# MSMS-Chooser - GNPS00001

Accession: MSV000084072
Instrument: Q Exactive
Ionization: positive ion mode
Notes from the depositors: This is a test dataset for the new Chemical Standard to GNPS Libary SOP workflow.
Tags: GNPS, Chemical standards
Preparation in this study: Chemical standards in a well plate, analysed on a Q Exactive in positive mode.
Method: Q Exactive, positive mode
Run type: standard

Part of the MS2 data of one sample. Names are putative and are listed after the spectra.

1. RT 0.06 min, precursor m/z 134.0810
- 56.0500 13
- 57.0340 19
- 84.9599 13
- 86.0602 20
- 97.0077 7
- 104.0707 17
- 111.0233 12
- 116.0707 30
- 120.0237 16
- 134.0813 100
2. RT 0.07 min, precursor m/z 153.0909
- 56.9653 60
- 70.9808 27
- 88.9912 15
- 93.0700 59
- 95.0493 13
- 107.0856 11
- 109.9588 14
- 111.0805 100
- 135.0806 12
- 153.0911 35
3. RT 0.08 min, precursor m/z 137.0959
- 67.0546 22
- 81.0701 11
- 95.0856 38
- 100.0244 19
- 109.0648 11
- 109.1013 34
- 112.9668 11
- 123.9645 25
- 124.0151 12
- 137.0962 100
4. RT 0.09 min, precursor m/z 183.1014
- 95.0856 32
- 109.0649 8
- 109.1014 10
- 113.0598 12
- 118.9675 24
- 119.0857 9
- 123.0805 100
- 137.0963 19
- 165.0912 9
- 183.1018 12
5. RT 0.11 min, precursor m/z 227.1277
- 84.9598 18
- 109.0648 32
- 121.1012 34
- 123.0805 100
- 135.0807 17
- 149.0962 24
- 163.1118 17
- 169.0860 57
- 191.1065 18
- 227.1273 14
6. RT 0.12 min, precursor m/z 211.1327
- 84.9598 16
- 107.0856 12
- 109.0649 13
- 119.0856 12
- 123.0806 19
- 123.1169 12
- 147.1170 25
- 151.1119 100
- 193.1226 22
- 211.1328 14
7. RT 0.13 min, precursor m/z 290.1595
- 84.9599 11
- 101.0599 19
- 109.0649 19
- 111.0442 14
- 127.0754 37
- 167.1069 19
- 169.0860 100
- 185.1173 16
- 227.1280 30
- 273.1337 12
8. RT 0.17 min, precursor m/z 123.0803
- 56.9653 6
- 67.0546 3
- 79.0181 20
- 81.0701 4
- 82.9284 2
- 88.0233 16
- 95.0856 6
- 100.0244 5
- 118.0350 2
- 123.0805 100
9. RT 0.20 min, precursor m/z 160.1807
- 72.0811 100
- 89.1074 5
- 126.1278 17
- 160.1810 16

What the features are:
1 (134.0810): Likely formula C5H11NO3 ([M+H]+, ion C5H12NO3+).
Annotated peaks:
56.0500 C3H6N+ (loss of C2H6O3)
57.0340 C3H5O+ (loss of C2H7NO2)
86.0602 C4H8NO+ (loss of CH4O2)
104.0707 C4H10NO2+ (loss of CH2O)
116.0707 C5H10NO2+ (loss of H2O)
134.0813 C5H12NO3+ precursor
Ranked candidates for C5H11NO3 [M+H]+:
[4-(hydroxymethyl)-1,3-oxazolidin-4-yl]methanol, OCC1(CO)COCN1: 11%
not listed: 89%
2 (153.0909): Ion formula C9H13O2+; adduct and structure open. Confidence 0.99.
Annotated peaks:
93.0700 C7H9+ (loss of C2H4O2)
95.0493 C6H7O+ (loss of C3H6O)
107.0856 C8H11+ (loss of CH2O2)
111.0805 C7H11O+ (loss of C2H2O)
135.0806 C9H11O+ (loss of H2O)
153.0911 C9H13O2+ precursor
3 (137.0959): Ion formula C9H13O+; adduct and structure open.
Annotated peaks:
67.0546 C5H7+ (loss of C4H6O)
81.0701 C6H9+ (loss of C3H4O)
95.0856 C7H11+ (loss of C2H2O)
109.0648 C7H9O+ (loss of C2H4)
109.1013 C8H13+ (loss of CO)
137.0962 C9H13O+ precursor
4 (183.1014): Likely formula C10H14O3 ([M+H]+, ion C10H15O3+).
Annotated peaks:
95.0856 C7H11+ (loss of C3H4O3)
109.0649 C7H9O+ (loss of C3H6O2)
109.1014 C8H13+ (loss of C2H2O3)
113.0598 C6H9O2+ (loss of C4H6O)
119.0857 C9H11+ (loss of CH2O2 + H2O)
123.0805 C8H11O+ (loss of C2H4O2)
137.0963 C9H13O+ (loss of CH2O2)
165.0912 C10H13O2+ (loss of H2O)
183.1018 C10H15O3+ precursor
5 (227.1277): Ion formula C12H19O4+; adduct and structure open.
Annotated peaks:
109.0648 C7H9O+
121.1012 C9H13+
123.0805 C8H11O+
135.0807 C9H11O+ (loss of C3H8O3)
149.0962 C10H13O+ (loss of C2H6O3)
163.1118 C11H15O+ (loss of CH2O2 + H2O)
169.0860 C9H13O3+ (loss of C3H6O)
191.1065 C12H15O2+ (loss of 2 H2O)
227.1273 C12H19O4+ precursor
6 (211.1327): Likely formula C12H18O3 ([M+H]+, ion C12H19O3+). Confidence 0.83.
Annotated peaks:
107.0856 C8H11+
109.0649 C7H9O+
119.0856 C9H11+ (loss of C3H8O3)
123.0806 C8H11O+ (loss of C4H8O2)
123.1169 C9H15+ (loss of C3H4O3)
147.1170 C11H15+ (loss of CH2O2 + H2O)
151.1119 C10H15O+ (loss of C2H4O2)
193.1226 C12H17O2+ (loss of H2O)
211.1328 C12H19O3+ precursor
7 (290.1595): Ion formula C13H24NO6+; adduct and structure open.
Annotated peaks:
101.0599 C5H9O2+
109.0649 C7H9O+
111.0442 C6H7O2+
127.0754 C7H11O2+
167.1069 C10H15O2+
169.0860 C9H13O3+
185.1173 C10H17O3+
227.1280 C12H19O4+ (loss of CH5NO2)
273.1337 C13H21O6+ (loss of NH3)
8 (123.0803): Likely formula C8H10O ([M+H]+, ion C8H11O+).
Annotated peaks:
67.0546 C5H7+ (loss of C3H4O)
79.0181 C5H3O+ (loss of C3H8)
81.0701 C6H9+ (loss of C2H2O)
95.0856 C7H11+ (loss of CO)
123.0805 C8H11O+ precursor
9 (160.1807): Ion formula C8H22N3+; adduct and structure open. Confidence 1.00.
Annotated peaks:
72.0811 C4H10N+ (loss of C4H12N2)
89.1074 C4H13N2+ (loss of C4H9N)
160.1810 C8H22N3+ precursor
